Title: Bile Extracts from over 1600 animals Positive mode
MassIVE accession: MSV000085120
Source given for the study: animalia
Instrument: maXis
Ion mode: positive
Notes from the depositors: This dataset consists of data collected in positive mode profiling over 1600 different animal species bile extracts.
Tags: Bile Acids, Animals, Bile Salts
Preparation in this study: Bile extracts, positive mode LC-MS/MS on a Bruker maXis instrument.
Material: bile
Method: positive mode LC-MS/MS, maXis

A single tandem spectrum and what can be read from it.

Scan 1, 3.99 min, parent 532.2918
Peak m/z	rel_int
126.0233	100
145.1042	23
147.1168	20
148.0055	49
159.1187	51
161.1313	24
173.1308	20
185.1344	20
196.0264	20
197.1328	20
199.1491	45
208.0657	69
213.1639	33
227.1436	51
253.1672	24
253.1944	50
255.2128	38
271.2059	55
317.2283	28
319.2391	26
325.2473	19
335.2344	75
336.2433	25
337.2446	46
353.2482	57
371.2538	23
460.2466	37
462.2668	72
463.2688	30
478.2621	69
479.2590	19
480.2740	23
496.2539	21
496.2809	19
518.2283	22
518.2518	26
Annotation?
C26H46NO8S+; most likely C26H45NO8S as [M+H]+. No structure assigned. Class: Steroids and steroid derivatives. (p = 0.90).
Peak assignments: 126.0233 C2H8NO3S+ | 145.1042 C8H17S+ | 147.1168 C11H15+ | 148.0055 C4H6NO3S+ | 161.1313 C12H17+ | 173.1308 C13H17+ | 197.1328 C15H17+ | 199.1491 C15H19+ | 208.0657 C7H14NO4S+ | 213.1639 C16H21+ | 227.1436 C16H19O+ | 253.1944 C19H25+ | 319.2391 C24H31+ | 335.2344 C24H31O+ | 371.2538 C24H35O3+ | 460.2466 C26H38NO4S+ | 478.2621 C26H40NO5S+
